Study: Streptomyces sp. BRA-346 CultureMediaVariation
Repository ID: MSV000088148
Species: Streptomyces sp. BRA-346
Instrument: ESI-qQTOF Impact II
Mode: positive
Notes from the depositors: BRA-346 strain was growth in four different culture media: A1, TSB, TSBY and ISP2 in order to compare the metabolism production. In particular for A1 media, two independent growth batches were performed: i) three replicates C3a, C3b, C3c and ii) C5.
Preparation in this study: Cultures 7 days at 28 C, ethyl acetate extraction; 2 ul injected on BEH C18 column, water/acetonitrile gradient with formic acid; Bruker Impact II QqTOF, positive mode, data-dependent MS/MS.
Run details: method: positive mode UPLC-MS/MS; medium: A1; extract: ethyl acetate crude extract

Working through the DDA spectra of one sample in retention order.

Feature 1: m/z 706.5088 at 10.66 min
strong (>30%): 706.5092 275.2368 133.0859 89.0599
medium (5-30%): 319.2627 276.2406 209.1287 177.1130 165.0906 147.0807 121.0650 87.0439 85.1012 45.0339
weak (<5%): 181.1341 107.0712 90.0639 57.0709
Likely formula C37H68O11 ([M+NH4]+, ion C37H72NO11+). Confidence 0.94.
Ranked candidates for C37H68O11 [M+NH4]+: 0.15 CCCCCCCCCCCc1ccc(OCCOCCOCCOCCOCCOCCOCCOCCOCCOCCO)cc1 (in silico); 0.85 something else
Annotated peaks: 45.0339 = C2H5O+; 85.1012 = C6H13+; 87.0439 = C4H7O2+; 121.0650 = C8H9O+; 147.0807 = C10H11O+; 165.0906 = C10H13O2+; 275.2368 = C19H31O+; 319.2627 = C21H35O2+; 706.5092 = C37H72NO11+ (precursor)

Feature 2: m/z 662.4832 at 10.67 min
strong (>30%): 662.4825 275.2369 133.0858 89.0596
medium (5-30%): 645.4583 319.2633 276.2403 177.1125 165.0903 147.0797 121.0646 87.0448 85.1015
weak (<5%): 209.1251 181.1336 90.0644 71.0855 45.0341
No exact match. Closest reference: Nonoxynol-9, CCCCCCCCCc1ccc(OCCOCCOCCOCCOCCOCCOCCOCCOCCO)cc1 ([M+NH4]+ 634.4525), shifted by +28.0313 (+C2H4). Formula C35H64O10, [M+NH4]+. The formula is firmer than the structure.
Annotated peaks: 71.0855 = C5H11+; 85.1015 = C6H13+; 87.0448 = C4H7O2+; 121.0646 = C8H9O+; 147.0797 = C10H11O+; 165.0903 = C10H13O2+; 275.2369 = C19H31O+; 319.2633 = C21H35O2+; 645.4583 = C35H65O10+ (NH3 lost); 662.4825 = C35H68NO10+ (precursor)

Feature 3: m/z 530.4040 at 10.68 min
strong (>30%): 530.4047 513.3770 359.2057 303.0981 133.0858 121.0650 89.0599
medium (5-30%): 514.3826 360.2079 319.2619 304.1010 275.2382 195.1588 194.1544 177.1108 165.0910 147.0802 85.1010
Likely formula C29H52O7 ([M+NH4]+, ion C29H56NO7+). Confidence 0.97.
Ranked candidates for C29H52O7 [M+NH4]+: 0.13 CCCCCCCCCCCc1ccc(OCCOCCOCCOCCOCCOCCO)cc1 (in silico); 0.06 CCCCCCCCC(C)(C)c1ccc(OCCOCCOCCOCCOCCOCCO)cc1 (in silico); 0.81 something else
Annotated peaks: 85.1010 = C6H13+; 121.0650 = C8H9O+; 147.0802 = C10H11O+; 165.0910 = C10H13O2+; 194.1544 = C12H20NO+; 275.2382 = C19H31O+; 359.2057 = C18H31O7+ (C11H25N lost); 513.3770 = C29H53O7+ (NH3 lost); 530.4047 = C29H56NO7+ (precursor)

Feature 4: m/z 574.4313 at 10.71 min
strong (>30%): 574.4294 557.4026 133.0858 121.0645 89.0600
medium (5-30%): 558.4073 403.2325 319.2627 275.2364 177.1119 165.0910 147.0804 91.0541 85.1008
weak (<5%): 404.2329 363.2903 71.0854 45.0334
Likely formula C31H56O8 ([M+NH4]+, ion C31H60NO8+). Confidence 0.98.
Ranked candidates for C31H56O8 [M+NH4]+: 0.15 CCCCCCCCCCCc1ccc(OCCOCCOCCOCCOCCOCCOCCO)cc1 (in silico); 0.85 something else
Annotated peaks: 45.0334 = C2H5O+; 71.0854 = C5H11+; 85.1008 = C6H13+; 91.0541 = C7H7+; 121.0645 = C8H9O+; 147.0804 = C10H11O+; 165.0910 = C10H13O2+; 275.2364 = C19H31O+; 403.2325 = C20H35O8+ (C11H25N lost); 557.4026 = C31H57O8+ (NH3 lost); 574.4294 = C31H60NO8+ (precursor)

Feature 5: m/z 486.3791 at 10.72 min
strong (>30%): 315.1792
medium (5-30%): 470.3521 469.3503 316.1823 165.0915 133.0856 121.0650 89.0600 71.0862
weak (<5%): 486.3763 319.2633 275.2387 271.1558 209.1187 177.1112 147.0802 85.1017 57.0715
Likely formula C27H48O6 ([M+NH4]+, ion C27H52NO6+). Confidence 0.94.
Annotated peaks: 71.0862 = C5H11+; 85.1017 = C6H13+; 121.0650 = C8H9O+; 165.0915 = C10H13O2+; 315.1792 = C16H27O6+ (C11H25N lost); 469.3503 = C27H49O6+ (NH3 lost); 486.3763 = C27H52NO6+ (precursor)

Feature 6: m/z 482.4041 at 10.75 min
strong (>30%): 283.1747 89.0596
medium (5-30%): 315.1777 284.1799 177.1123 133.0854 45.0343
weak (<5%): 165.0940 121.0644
Likely formula C25H52O7 ([M+NH4]+, ion C25H56NO7+). Confidence 0.90.
Ranked candidates for C25H52O7 [M+NH4]+: 0.28 CCCCCCCCCCCCCOCCOCCOCCOCCOCCOCCO; 0.06 CCCCCCCCCCCC(C)OCCOCCOCCOCCOCCOCCO (in silico); 0.66 something else
Annotated peaks: 45.0343 = C2H5O+; 121.0644 = C8H9O+; 283.1747 = C12H27O7+ (C13H29N lost)

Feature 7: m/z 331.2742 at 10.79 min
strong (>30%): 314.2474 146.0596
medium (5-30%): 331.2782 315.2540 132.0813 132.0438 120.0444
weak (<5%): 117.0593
The ion is C21H35N2O+. Confidence 0.98.
Ranked candidates: 0.14 CCCCCCCCCCCCCC1NC(=O)c2ccccc2N1 as [M+H]+ (in silico); 0.03 N-(4-dodecylphenyl)prop-2-ynamide, C#CC(=O)Nc1ccc(CCCCCCCCCCCC)cc1 as [M+NH4]+; 0.83 something else
Annotated peaks: 120.0444 = C7H6NO+; 132.0438 = C8H6NO+ (C13H29N lost); 132.0813 = C9H10N+ (C12H25NO lost); 146.0596 = C9H8NO+ (C12H27N lost); 314.2474 = C21H32NO+ (NH3 lost); 331.2782 = C21H35N2O+ (precursor)

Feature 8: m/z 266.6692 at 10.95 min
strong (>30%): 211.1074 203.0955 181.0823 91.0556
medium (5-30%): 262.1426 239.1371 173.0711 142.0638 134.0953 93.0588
Not annotated.

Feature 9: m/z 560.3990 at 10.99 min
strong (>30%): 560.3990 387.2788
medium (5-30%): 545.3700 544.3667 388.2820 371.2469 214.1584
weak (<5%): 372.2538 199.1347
Unknown.

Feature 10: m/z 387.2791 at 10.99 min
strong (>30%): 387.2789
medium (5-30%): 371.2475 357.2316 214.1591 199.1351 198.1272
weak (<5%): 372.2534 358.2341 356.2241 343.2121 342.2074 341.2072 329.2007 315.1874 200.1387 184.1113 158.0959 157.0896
The ion is best explained as C27H35N2+. May be an in-source fragment of 9.
Annotated peaks: 184.1113 = C13H14N+; 198.1272 = C14H16N+ (C13H19N lost); 199.1351 = C14H17N+•; 214.1591 = C15H20N+ (C12H15N lost); 329.2007 = C23H25N2+ (C4H10 lost); 357.2316 = C25H29N2+ (C2H6 lost); 371.2475 = C26H31N2+ (CH4 lost); 387.2789 = C27H35N2+ (precursor)

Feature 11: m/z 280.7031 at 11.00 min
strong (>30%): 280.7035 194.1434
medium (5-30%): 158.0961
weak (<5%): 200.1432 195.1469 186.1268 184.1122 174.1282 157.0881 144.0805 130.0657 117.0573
Unassigned.

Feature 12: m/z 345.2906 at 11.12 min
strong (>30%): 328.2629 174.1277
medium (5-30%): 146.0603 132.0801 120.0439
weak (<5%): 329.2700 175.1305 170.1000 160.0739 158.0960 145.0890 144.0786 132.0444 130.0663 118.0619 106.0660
Best ion formula, uncertain: C22H37N2O+. Confidence 0.84.
Annotated peaks: 120.0439 = C7H6NO+; 132.0801 = C9H10N+; 146.0603 = C9H8NO+ (C13H29N lost); 174.1277 = C12H16N+ (C10H21NO lost); 328.2629 = C22H34NO+ (NH3 lost)

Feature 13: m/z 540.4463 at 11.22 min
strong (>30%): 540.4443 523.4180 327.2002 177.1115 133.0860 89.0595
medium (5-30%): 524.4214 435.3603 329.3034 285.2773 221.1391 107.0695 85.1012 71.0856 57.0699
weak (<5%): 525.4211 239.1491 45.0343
Likely formula C28H58O8 ([M+NH4]+, ion C28H62NO8+). Likely class: Organooxygen compounds. Confidence 0.95.
Ranked candidates for C28H58O8 [M+NH4]+: 0.52 CCCCCCCCCCCCCCOCCOCCOCCOCCOCCOCCOCCO; 0.48 something else
Annotated peaks: 45.0343 = C2H5O+; 57.0699 = C4H9+; 71.0856 = C5H11+; 85.1012 = C6H13+; 107.0695 = C4H11O3+; 239.1491 = C10H23O6+; 285.2773 = C18H37O2+; 327.2002 = C14H31O8+; 523.4180 = C28H59O8+ (NH3 lost); 540.4443 = C28H62NO8+ (precursor)

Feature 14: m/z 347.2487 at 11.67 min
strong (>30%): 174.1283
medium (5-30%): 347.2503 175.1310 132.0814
The ion is C24H31N2+. Confidence 0.97.
Annotated peaks: 132.0814 = C9H10N+; 174.1283 = C12H16N+ (C12H15N lost); 347.2503 = C24H31N2+ (precursor)

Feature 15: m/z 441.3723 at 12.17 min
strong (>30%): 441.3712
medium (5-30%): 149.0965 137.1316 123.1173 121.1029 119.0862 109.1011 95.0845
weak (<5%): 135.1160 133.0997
Likely formula C30H48O2 ([M+H]+, ion C30H49O2+). Likely class: Prenol lipids. Confidence 0.93.
Ranked candidates for C30H48O2 [M+H]+: 0.06 11-oxo-beta-amyrin, CC1(C)CCC2(C)CCC3(C)C(=CC(=O)C4C5(C)CCC(O)C(C)(C)C5CCC43C)C2C1; 0.04 11-oxo-alpha-amyrin, CC1CCC2(C)CCC3(C)C(=CC(=O)C4C5(C)CCC(O)C(C)(C)C5CCC43C)C2C1C; 0.90 something else
Annotated peaks: 109.1011 = C8H13+; 119.0862 = C9H11+; 123.1173 = C9H15+; 135.1160 = C10H15+; 137.1316 = C10H17+; 149.0965 = C10H13O+; 441.3712 = C30H49O2+ (precursor)
